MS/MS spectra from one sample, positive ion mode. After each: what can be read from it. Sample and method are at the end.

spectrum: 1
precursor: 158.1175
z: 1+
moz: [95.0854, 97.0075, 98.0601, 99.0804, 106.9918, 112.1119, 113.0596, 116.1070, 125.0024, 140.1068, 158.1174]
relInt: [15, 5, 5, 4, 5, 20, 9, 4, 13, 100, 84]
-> Ion C8H16NO2+, likely [M+H]+ of C8H15NO2; structure open. Retention 1.4 min.
Ranked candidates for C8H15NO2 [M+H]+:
  1-[(2S)-2-hydroxypropyl]piperidin-2-one, CC(O)CN1CCCCC1=O, p=0.25
  not listed, p=0.75
Peak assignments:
  95.0854: C7H11+ loss of CH5NO2
  98.0601: C5H8NO+ loss of C3H8O
  99.0804: C6H11O+ loss of C2H5NO
  112.1119: C7H14N+ loss of CH2O2
  113.0596: C6H9O2+ loss of C2H7N
  116.1070: C6H14NO+ loss of C2H2O
  140.1068: C8H14NO+ loss of H2O
  158.1174: C8H16NO2+ precursor

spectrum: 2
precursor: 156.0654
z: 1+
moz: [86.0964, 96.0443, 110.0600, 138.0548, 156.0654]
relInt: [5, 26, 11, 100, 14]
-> Ion C7H10NO3+, likely [M+H]+ of C7H9NO3; structure open. Retention 1.5 min.
Ranked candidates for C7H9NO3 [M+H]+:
  3-(5-oxo-1,2-dihydropyrrol-4-yl)propanoic acid, O=C(O)CCC1=CCNC1=O, p=0.21
  3-(5-methyl-1,3-oxazol-4-yl)propanoic acid, Cc1ocnc1CCC(=O)O, p=0.05
  not listed, p=0.74
Peak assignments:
  96.0443: C5H6NO+ loss of C2H4O2
  110.0600: C6H8NO+ loss of CH2O2
  138.0548: C7H8NO2+ loss of H2O
  156.0654: C7H10NO3+ precursor

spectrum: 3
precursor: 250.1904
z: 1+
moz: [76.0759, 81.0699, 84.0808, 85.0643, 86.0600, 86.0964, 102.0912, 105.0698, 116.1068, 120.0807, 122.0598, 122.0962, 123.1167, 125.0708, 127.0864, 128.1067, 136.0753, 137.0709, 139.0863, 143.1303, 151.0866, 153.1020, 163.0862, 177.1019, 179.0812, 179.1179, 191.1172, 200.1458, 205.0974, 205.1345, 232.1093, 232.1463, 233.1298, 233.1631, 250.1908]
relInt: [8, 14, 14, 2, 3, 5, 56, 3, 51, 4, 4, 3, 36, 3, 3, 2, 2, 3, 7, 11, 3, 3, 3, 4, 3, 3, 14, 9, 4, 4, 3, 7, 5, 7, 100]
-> Formula only (level 4): C14H23N3O, [M+H]+. Retention 1.7 min.
Peak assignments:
  76.0759: C3H10NO+
  81.0699: C6H9+
  84.0808: C5H10N+
  85.0643: C5H9O+
  86.0600: C4H8NO+
  86.0964: C5H12N+
  102.0912: C5H12NO+
  105.0698: C8H9+
  116.1068: C6H14NO+
  120.0807: C8H10N+
  122.0598: C7H8NO+
  122.0962: C8H12N+
  123.1167: C9H15+
  125.0708: C6H9N2O+
  127.0864: C6H11N2O+
  128.1067: C7H14NO+
  136.0753: C8H10NO+
  137.0709: C7H9N2O+
  139.0863: C7H11N2O+
  151.0866: C8H11N2O+ loss of C6H13N
  153.1020: C8H13N2O+ loss of C6H11N
  163.0862: C9H11N2O+ loss of C5H13N
  177.1019: C10H13N2O+ loss of C4H11N
  179.1179: C10H15N2O+ loss of C4H9N
  191.1172: C11H15N2O+ loss of C3H9N
  205.1345: C12H17N2O+ loss of C2H7N
  250.1908: C14H24N3O+ precursor

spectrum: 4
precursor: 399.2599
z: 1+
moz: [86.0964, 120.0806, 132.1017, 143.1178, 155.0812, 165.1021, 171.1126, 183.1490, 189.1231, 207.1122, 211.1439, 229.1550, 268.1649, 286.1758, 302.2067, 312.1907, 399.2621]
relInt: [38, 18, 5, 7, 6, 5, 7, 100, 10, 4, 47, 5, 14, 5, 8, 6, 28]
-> Ion C19H35N4O5+, likely [M+H]+ of C19H34N4O5; structure open. Class: Polypeptides. Retention 2.2 min.
Peak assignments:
  86.0964: C5H12N+
  120.0806: C8H10N+
  132.1017: C6H14NO2+
  143.1178: C7H15N2O+
  155.0812: C7H11N2O2+
  165.1021: C9H13N2O+
  171.1126: C8H15N2O2+
  183.1490: C10H19N2O+
  189.1231: C8H17N2O3+
  207.1122: C11H15N2O2+
  211.1439: C11H19N2O2+
  229.1550: C11H21N2O3+
  268.1649: C13H22N3O3+
  286.1758: C13H24N3O4+
  302.2067: C14H28N3O4+ loss of C5H7NO
  312.1907: C15H26N3O4+ loss of C4H9NO
  399.2621: C19H35N4O5+ precursor

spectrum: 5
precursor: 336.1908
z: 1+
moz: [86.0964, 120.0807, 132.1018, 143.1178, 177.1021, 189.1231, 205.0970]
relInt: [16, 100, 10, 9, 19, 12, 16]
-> Ion C17H26N3O4+, likely [M+H]+ of C17H25N3O4; structure open. Retention 2.3 min.
Ranked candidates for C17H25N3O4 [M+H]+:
  Gly-Phe-Leu, CC(C)CC(NC(=O)C(Cc1ccccc1)NC(=O)CN)C(=O)O, p=0.20
  Gly-Phe-Ile, CCC(C)C(NC(=O)C(Cc1ccccc1)NC(=O)CN)C(=O)O, p=0.06
  Phe-Gly-Leu, CC(C)CC(NC(=O)CNC(=O)C(N)Cc1ccccc1)C(=O)O, p=0.03
  not listed, p=0.71
Peak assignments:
  86.0964: C5H12N+
  120.0807: C8H10N+
  132.1018: C6H14NO2+
  143.1178: C7H15N2O+
  177.1021: C10H13N2O+
  189.1231: C8H17N2O3+
  205.0970: C11H13N2O2+

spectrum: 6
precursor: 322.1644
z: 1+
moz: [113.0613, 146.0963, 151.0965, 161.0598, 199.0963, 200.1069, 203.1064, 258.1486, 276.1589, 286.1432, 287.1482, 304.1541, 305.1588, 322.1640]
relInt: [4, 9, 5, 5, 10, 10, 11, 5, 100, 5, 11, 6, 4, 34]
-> Ion C17H24NO5+, likely [M+H]+ of C17H23NO5; structure open. Retention 2.4 min.
Peak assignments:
  146.0963: C10H12N+
  151.0965: C6H15O4+
  161.0598: C10H9O2+
  199.0963: C10H15O4+
  200.1069: C13H14NO+
  203.1064: C13H15O2+
  258.1486: C16H20NO2+ loss of CH2O2 + H2O
  276.1589: C16H22NO3+ loss of CH2O2
  286.1432: C17H20NO3+ loss of 2 H2O
  304.1541: C17H22NO4+ loss of H2O
  322.1640: C17H24NO5+ precursor

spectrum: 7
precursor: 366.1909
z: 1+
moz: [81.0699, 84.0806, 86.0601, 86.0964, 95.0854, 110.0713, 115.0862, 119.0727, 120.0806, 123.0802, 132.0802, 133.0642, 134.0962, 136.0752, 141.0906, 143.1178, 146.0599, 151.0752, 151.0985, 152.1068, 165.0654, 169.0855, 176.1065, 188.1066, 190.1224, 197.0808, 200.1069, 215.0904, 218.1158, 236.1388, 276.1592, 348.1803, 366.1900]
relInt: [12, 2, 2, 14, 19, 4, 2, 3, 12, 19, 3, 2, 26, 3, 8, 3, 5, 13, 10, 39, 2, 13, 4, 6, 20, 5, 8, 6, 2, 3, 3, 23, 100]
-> Ion C19H28NO6+, likely [M+H]+ of C19H27NO6; structure open. Retention 2.5 min.
Peak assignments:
  81.0699: C6H9+
  84.0806: C5H10N+
  86.0601: C4H8NO+
  86.0964: C5H12N+
  95.0854: C7H11+
  120.0806: C8H10N+
  123.0802: C8H11O+
  132.0802: C9H10N+
  133.0642: C9H9O+
  134.0962: C9H12N+
  136.0752: C8H10NO+
  141.0906: C8H13O2+
  146.0599: C9H8NO+
  151.0752: C9H11O2+
  151.0985: C9H13NO+•
  152.1068: C9H14NO+
  169.0855: C9H13O3+
  176.1065: C11H14NO+
  188.1066: C12H14NO+
  190.1224: C12H16NO+
  197.0808: C10H13O4+
  200.1069: C13H14NO+
  215.0904: C10H15O5+
  276.1592: C16H22NO3+ loss of C3H6O3
  348.1803: C19H26NO5+ loss of H2O
  366.1900: C19H28NO6+ precursor

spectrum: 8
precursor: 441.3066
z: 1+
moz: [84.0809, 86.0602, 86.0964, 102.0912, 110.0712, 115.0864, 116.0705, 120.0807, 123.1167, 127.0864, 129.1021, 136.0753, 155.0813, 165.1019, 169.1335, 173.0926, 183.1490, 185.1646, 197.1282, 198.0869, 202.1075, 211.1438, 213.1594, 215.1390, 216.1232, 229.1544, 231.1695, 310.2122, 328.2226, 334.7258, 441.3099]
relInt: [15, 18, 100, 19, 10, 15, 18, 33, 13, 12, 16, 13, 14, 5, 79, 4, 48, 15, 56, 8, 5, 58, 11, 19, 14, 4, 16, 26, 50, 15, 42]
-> Ion C22H41N4O5+, likely [M+H]+ of C22H40N4O5; structure open. Retention 2.5 min.
Peak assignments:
  84.0809: C5H10N+
  86.0602: C4H8NO+
  86.0964: C5H12N+
  102.0912: C5H12NO+
  110.0712: C5H8N3+
  115.0864: C5H11N2O+
  116.0705: C5H10NO2+
  120.0807: C8H10N+
  123.1167: C9H15+
  127.0864: C6H11N2O+
  129.1021: C6H13N2O+
  136.0753: C8H10NO+
  155.0813: C7H11N2O2+
  165.1019: C9H13N2O+
  169.1335: C9H17N2O+
  173.0926: C7H13N2O3+
  183.1490: C10H19N2O+
  185.1646: C10H21N2O+
  197.1282: C10H17N2O2+
  198.0869: C8H12N3O3+
  202.1075: C9H16NO4+
  211.1438: C11H19N2O2+
  213.1594: C11H21N2O2+
  215.1390: C10H19N2O3+
  216.1232: C10H18NO4+
  229.1544: C11H21N2O3+
  231.1695: C11H23N2O3+
  310.2122: C16H28N3O3+
  328.2226: C16H30N3O4+
  441.3099: C22H41N4O5+ precursor

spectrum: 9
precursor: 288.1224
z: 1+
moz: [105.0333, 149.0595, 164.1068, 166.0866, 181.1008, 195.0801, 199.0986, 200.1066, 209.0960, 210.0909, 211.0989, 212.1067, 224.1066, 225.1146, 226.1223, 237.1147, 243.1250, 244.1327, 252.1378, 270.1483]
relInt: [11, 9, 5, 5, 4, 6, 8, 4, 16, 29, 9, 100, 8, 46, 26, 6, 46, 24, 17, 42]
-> Composition C16H18NO4+; not identified further. Retention 2.5 min.
Peak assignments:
  105.0333: C7H5O+
  149.0595: C9H9O2+
  164.1068: C10H14NO+
  166.0866: C9H12NO2+
  181.1008: C14H13+
  195.0801: C14H11O+ loss of C2H7NO3
  200.1066: C13H14NO+ loss of C3H4O3
  209.0960: C15H13O+ loss of CH5NO3
  210.0909: C14H12NO+ loss of C2H6O3
  212.1067: C14H14NO+ loss of C2H4O3
  224.1066: C15H14NO+ loss of CH2O2 + H2O
  225.1146: C15H15NO+•
  226.1223: C15H16NO+ loss of CH2O3
  243.1250: C15H17NO2+•
  244.1327: C15H18NO2+ loss of CO2

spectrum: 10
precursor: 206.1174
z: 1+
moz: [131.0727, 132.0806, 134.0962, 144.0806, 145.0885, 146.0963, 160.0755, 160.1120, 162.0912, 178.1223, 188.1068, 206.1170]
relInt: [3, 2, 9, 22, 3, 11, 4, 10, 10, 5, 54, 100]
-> Composition C12H16NO2+; not identified further. Retention 2.6 min.
Peak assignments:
  132.0806: C9H10N+ loss of C3H6O2
  134.0962: C9H12N+ loss of C3H4O2
  144.0806: C10H10N+ loss of C2H6O2
  146.0963: C10H12N+ loss of C2H4O2
  160.0755: C10H10NO+ loss of C2H6O
  160.1120: C11H14N+ loss of CH2O2
  162.0912: C10H12NO+ loss of C2H4O
  178.1223: C11H16NO+ loss of CO
  188.1068: C12H14NO+ loss of H2O
  206.1170: C12H16NO2+ precursor

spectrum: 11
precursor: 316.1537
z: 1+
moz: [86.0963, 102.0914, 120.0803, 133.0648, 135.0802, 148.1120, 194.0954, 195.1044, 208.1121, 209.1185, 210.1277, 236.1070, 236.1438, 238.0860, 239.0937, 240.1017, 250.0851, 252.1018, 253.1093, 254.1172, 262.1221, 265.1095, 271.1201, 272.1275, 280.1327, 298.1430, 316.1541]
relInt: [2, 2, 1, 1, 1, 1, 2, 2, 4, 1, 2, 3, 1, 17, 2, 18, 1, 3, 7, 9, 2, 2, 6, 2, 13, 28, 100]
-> Ion C18H22NO4+, likely [M+H]+ of C18H21NO4; structure open. Class: Benzene and substituted derivatives. Retention 2.6 min.
Peak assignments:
  86.0963: C5H12N+
  102.0914: C5H12NO+
  120.0803: C8H10N+
  133.0648: C9H9O+
  135.0802: C9H11O+
  148.1120: C10H14N+
  194.0954: C14H12N+
  208.1121: C15H14N+
  210.1277: C15H16N+
  236.1070: C16H14NO+ loss of C2H8O3
  236.1438: C17H18N+ loss of CH4O4
  238.0860: C15H12NO2+ loss of C3H10O2
  240.1017: C15H14NO2+ loss of C3H8O2
  250.0851: C16H12NO2+ loss of C2H10O2
  252.1018: C16H14NO2+ loss of C2H8O2
  253.1093: C16H15NO2+•
  254.1172: C16H16NO2+ loss of C2H6O2
  262.1221: C18H16NO+ loss of 3 H2O
  271.1201: C16H17NO3+•
  272.1275: C16H18NO3+ loss of C2H4O
  280.1327: C18H18NO2+ loss of 2 H2O
  298.1430: C18H20NO3+ loss of H2O
  316.1541: C18H22NO4+ precursor

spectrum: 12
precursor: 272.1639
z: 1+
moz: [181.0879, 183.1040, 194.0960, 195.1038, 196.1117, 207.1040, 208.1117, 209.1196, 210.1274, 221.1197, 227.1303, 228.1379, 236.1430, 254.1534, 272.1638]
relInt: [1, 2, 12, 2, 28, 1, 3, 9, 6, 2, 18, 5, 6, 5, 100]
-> Ion C17H22NO2+, likely [M+H]+ of C17H21NO2; structure open. Retention 2.6 min.
Peak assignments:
  194.0960: C14H12N+ loss of C3H10O2
  196.1117: C14H14N+ loss of C3H8O2
  208.1117: C15H14N+ loss of C2H8O2
  209.1196: C15H15N+•
  210.1274: C15H16N+ loss of C2H6O2
  227.1303: C15H17NO+•
  228.1379: C15H18NO+ loss of C2H4O
  236.1430: C17H18N+ loss of 2 H2O
  254.1534: C17H20NO+ loss of H2O
  272.1638: C17H22NO2+ precursor

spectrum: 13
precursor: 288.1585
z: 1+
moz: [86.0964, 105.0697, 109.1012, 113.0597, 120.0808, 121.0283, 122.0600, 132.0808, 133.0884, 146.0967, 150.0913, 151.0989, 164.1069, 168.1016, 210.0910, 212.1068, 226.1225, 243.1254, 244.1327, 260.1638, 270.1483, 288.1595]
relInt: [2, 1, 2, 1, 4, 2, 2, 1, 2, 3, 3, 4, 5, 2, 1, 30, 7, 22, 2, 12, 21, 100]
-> Composition C17H22NO3+; not identified further. Class: Benzene and substituted derivatives. Retention 2.6 min.
Peak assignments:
  86.0964: C5H12N+
  105.0697: C8H9+
  109.1012: C8H13+
  113.0597: C6H9O2+
  120.0808: C8H10N+
  121.0283: C7H5O2+
  122.0600: C7H8NO+
  132.0808: C9H10N+
  146.0967: C10H12N+
  150.0913: C9H12NO+
  151.0989: C9H13NO+•
  164.1069: C10H14NO+
  168.1016: C9H14NO2+
  210.0910: C14H12NO+ loss of C3H10O2
  212.1068: C14H14NO+ loss of C3H8O2
  226.1225: C15H16NO+ loss of C2H6O2
  243.1254: C15H17NO2+•
  244.1327: C15H18NO2+ loss of C2H4O
  260.1638: C16H22NO2+ loss of CO
  270.1483: C17H20NO2+ loss of H2O
  288.1595: C17H22NO3+ precursor

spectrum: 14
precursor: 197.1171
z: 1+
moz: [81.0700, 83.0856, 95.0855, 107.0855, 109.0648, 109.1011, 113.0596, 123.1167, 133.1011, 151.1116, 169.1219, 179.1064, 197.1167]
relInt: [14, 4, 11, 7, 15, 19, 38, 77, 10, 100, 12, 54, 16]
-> Composition C11H17O3+; not identified further. Retention 2.7 min.
Peak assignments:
  81.0700: C6H9+
  83.0856: C6H11+
  95.0855: C7H11+
  107.0855: C8H11+ loss of C3H6O3
  109.0648: C7H9O+ loss of C4H8O2
  109.1011: C8H13+ loss of C3H4O3
  113.0596: C6H9O2+ loss of C5H8O
  123.1167: C9H15+ loss of C2H2O3
  133.1011: C10H13+ loss of CH2O2 + H2O
  151.1116: C10H15O+ loss of CH2O2
  169.1219: C10H17O2+ loss of CO
  179.1064: C11H15O2+ loss of H2O
  197.1167: C11H17O3+ precursor

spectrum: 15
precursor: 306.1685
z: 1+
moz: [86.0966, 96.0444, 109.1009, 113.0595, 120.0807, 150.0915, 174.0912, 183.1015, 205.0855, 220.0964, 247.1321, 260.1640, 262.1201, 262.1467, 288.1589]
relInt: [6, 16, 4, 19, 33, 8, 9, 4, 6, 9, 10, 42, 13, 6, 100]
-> Ion C17H24NO4+, likely [M+H]+ of C17H23NO4; structure open. Retention 2.7 min.
Peak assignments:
  86.0966: C5H12N+
  96.0444: C5H6NO+
  109.1009: C8H13+
  113.0595: C6H9O2+
  120.0807: C8H10N+
  150.0915: C9H12NO+
  174.0912: C11H12NO+
  183.1015: C10H15O3+
  205.0855: C12H13O3+
  220.0964: C12H14NO3+ loss of C5H10O
  247.1321: C15H19O3+ loss of C2H5NO
  260.1640: C16H22NO2+ loss of CH2O2
  262.1201: C15H18O4+•
  288.1589: C17H22NO3+ loss of H2O

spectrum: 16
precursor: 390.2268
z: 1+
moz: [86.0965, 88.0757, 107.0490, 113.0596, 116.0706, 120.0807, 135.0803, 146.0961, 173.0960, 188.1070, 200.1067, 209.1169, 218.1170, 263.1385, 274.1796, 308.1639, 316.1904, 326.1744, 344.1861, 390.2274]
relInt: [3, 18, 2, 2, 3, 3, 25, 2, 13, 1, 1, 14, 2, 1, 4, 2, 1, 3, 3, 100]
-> Composition C22H32NO5+; not identified further. Class: Benzene and substituted derivatives. Retention 2.7 min.
Peak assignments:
  86.0965: C5H12N+
  88.0757: C4H10NO+
  107.0490: C7H7O+
  113.0596: C6H9O2+
  116.0706: C5H10NO2+
  120.0807: C8H10N+
  135.0803: C9H11O+
  146.0961: C10H12N+
  173.0960: C12H13O+
  188.1070: C12H14NO+
  200.1067: C13H14NO+
  209.1169: C12H17O3+
  218.1170: C13H16NO2+
  274.1796: C17H24NO2+
  308.1639: C20H22NO2+ loss of C2H10O3
  316.1904: C19H26NO3+ loss of C3H6O2
  326.1744: C20H24NO3+ loss of C2H8O2
  344.1861: C20H26NO4+ loss of C2H6O
  390.2274: C22H32NO5+ precursor

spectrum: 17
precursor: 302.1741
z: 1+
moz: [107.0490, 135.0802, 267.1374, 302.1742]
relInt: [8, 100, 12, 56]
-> Composition C18H24NO3+; not identified further. Class: Benzene and substituted derivatives. Retention 2.8 min.
Peak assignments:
  107.0490: C7H7O+
  135.0802: C9H11O+
  267.1374: C18H19O2+ loss of H2O + NH3
  302.1742: C18H24NO3+ precursor

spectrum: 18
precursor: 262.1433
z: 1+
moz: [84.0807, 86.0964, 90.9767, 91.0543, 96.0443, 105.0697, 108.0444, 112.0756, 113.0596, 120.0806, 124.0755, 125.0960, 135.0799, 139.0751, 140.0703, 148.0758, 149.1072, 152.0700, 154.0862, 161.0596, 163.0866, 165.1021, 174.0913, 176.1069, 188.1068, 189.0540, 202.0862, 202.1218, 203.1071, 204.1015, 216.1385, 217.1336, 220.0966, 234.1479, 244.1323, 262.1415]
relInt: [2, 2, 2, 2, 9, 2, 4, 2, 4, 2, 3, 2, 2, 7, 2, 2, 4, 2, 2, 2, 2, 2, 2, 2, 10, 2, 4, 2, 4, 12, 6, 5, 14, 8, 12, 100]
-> No confident match or formula. Retention 3.0 min.

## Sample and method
Sample origin: Homo sapiens
Mass spectrometer: Q Exactive
Preparation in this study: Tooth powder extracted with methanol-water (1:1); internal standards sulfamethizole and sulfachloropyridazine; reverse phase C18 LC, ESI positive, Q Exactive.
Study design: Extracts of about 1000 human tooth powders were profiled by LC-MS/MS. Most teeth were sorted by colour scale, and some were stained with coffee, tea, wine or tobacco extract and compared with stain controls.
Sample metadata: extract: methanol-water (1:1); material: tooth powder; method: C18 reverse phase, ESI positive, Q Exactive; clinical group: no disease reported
Dataset: phase2 1000 teeth
Tags: Teeth, Stains
